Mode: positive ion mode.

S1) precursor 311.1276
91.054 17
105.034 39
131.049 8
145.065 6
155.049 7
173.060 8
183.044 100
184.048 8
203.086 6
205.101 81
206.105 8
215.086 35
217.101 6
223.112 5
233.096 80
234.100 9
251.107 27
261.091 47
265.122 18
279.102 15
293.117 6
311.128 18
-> Ion formula C19H19O4+; adduct and structure open. Observed at 246 s.
Fragment ions: 311.128 C19H19O4+ (precursor) | 293.117 C19H17O3+ (loss of H2O) | 279.102 C18H15O3+ (loss of CH4O) | 265.122 C18H17O2+ (loss of CH2O2) | 261.091 C18H13O2+ (loss of CH6O2) | 251.107 C17H15O2+ (loss of C2H4O2) | 233.096 C17H13O+ (loss of C2H6O3) | 223.112 C16H15O+ (loss of C3H4O3) | 217.101 C17H13+ (loss of C2H6O4) | 215.086 C17H11+ (loss of C2H8O4) | 205.101 C16H13+ (loss of C3H6O4) | 203.086 C16H11+ (loss of C3H8O4) | 183.044 C12H7O2+ (loss of C7H12O2) | 173.060 C11H9O2+ (loss of C8H10O2) | 155.049 C11H7O+ (loss of C8H12O3) | 145.065 C10H9O+ (loss of C9H10O3) | 131.049 C9H7O+ (loss of C10H12O3) | 105.034 C7H5O+ | 91.054 C7H7+

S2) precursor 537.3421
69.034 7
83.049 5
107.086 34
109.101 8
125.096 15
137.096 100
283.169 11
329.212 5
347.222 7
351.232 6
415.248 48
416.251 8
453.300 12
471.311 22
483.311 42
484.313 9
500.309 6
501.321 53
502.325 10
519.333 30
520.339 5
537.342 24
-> C30H49O8+; most likely C30H48O8 as [M+H]+. No structure assigned. Observed at 259 s.
Fragment ions: 537.342 C30H49O8+ (precursor) | 519.333 C30H47O7+ (loss of H2O) | 501.321 C30H45O6+ (loss of 2 H2O) | 483.311 C30H43O5+ (loss of 3 H2O) | 471.311 C29H43O5+ (loss of CH6O3) | 453.300 C29H41O4+ (loss of CH8O4) | 347.222 C21H31O4+ (loss of C9H18O4) | 329.212 C21H29O3+ | 283.169 C19H23O2+ | 137.096 C9H13O+ | 125.096 C8H13O+ | 109.101 C8H13+ | 107.086 C8H11+ | 83.049 C5H7O+ | 69.034 C4H5O+

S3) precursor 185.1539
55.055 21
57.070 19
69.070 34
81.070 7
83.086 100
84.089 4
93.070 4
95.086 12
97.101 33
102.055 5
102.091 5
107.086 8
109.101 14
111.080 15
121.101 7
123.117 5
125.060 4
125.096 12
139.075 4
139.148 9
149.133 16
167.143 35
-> C11H21O2+; most likely C11H20O2 as [M+H]+. No structure assigned. Observed at 260 s.
Fragment ions: 167.143 C11H19O+ (loss of H2O) | 149.133 C11H17+ (loss of 2 H2O) | 139.148 C10H19+ (loss of CH2O2) | 125.096 C8H13O+ (loss of C3H8O) | 111.080 C7H11O+ (loss of C4H10O) | 109.101 C8H13+ (loss of C3H8O2) | 107.086 C8H11+ (loss of C3H10O2) | 97.101 C7H13+ (loss of C4H8O2) | 95.086 C7H11+ (loss of C4H10O2) | 93.070 C7H9+ (loss of C4H12O2) | 83.086 C6H11+ (loss of C5H10O2) | 81.070 C6H9+ (loss of C5H12O2) | 69.070 C5H9+ (loss of C6H12O2) | 57.070 C4H9+ (loss of C7H12O2) | 55.055 C4H7+ (loss of C7H14O2)

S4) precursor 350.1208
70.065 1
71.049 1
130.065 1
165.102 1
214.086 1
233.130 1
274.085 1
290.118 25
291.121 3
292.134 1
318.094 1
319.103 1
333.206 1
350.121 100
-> Level 4: C21H19NO2S | [M+H]+. Observed at 250 s.
Fragment ions: 350.121 C21H20NO2S+ (precursor) | 290.118 C19H16NO2+ (loss of C2H4S) | 274.085 C18H12NO2+ (loss of C3H8S) | 70.065 C4H8N+

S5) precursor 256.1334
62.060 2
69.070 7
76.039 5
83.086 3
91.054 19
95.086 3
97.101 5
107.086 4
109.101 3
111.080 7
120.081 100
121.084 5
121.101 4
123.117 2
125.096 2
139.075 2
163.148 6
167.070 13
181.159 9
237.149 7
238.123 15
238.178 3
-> C16H18NO2+; most likely C16H17NO2 as [M+H]+. No structure assigned. Likely class: Benzene and substituted derivatives. Observed at 246 s.
Fragment ions: 238.123 C16H16NO+ (loss of H2O) | 120.081 C8H10N+ (loss of C8H8O2) | 111.080 C7H11O+ (loss of C9H7NO) | 97.101 C7H13+ (loss of C9H5NO2) | 91.054 C7H7+ (loss of C9H11NO2) | 76.039 C2H6NO2+ (loss of C14H12) | 69.070 C5H9+ (loss of C11H9NO2)

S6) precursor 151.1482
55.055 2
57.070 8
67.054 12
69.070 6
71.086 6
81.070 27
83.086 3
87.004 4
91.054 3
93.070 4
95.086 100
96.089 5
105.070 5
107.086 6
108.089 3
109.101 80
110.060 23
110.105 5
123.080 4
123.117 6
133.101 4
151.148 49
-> Ion formula C11H19+; adduct and structure open. Observed at 247 s.
Fragment ions: 151.148 C11H19+ (precursor) | 109.101 C8H13+ (loss of C3H6) | 107.086 C8H11+ (loss of C3H8) | 95.086 C7H11+ (loss of C4H8) | 93.070 C7H9+ (loss of C4H10) | 81.070 C6H9+ (loss of C5H10) | 71.086 C5H11+ (loss of C6H8) | 69.070 C5H9+ (loss of C6H10) | 67.054 C5H7+ (loss of C6H12) | 57.070 C4H9+ (loss of C7H10)

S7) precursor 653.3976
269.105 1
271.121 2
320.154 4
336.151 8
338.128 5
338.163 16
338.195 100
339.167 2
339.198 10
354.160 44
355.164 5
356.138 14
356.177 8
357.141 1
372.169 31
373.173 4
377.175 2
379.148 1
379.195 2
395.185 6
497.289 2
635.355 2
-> C32H58N2NaO10+; most likely C16H29NO5 as [2M+Na]+. No structure assigned. Likely class: Carboxylic acids and derivatives. Another ion of the same compound would help confirm this. Observed at 246 s.
Fragment ions: 338.195 C16H29NNaO5+

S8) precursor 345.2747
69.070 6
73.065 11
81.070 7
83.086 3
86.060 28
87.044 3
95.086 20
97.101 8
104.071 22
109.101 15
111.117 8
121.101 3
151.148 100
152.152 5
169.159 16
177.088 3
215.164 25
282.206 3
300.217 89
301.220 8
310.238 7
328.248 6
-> C18H37N2O4+; most likely C18H33NO4 as [M+NH4]+. No structure assigned. Observed at 247 s.
Fragment ions: 328.248 C18H34NO4+ (loss of NH3) | 310.238 C18H32NO3+ (loss of H2O + NH3) | 300.217 C16H30NO4+ (loss of C2H7N) | 215.164 C12H23O3+ (loss of C6H14N2O) | 169.159 C11H21O+ (loss of C7H16N2O3) | 151.148 C11H19+ (loss of C7H18N2O4) | 111.117 C8H15+ | 109.101 C8H13+ | 104.071 C4H10NO2+ | 97.101 C7H13+ | 95.086 C7H11+ | 86.060 C4H8NO+ | 81.070 C6H9+ | 73.065 C4H9O+ | 69.070 C5H9+

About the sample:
Species: Alternaria
Instrument: Q Exactive
Study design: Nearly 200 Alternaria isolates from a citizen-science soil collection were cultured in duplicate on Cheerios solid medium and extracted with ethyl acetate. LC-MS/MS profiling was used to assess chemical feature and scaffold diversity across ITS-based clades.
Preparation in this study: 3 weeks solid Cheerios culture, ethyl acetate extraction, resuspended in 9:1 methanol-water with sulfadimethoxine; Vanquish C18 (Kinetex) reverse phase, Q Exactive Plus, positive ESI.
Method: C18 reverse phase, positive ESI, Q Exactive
Time: 3 weeks
Extract: ethyl acetate
Material: fungal culture extract
Study: Chemical and Genetic Fungal Diversity
Tags: LCMS, ALTERNARIA
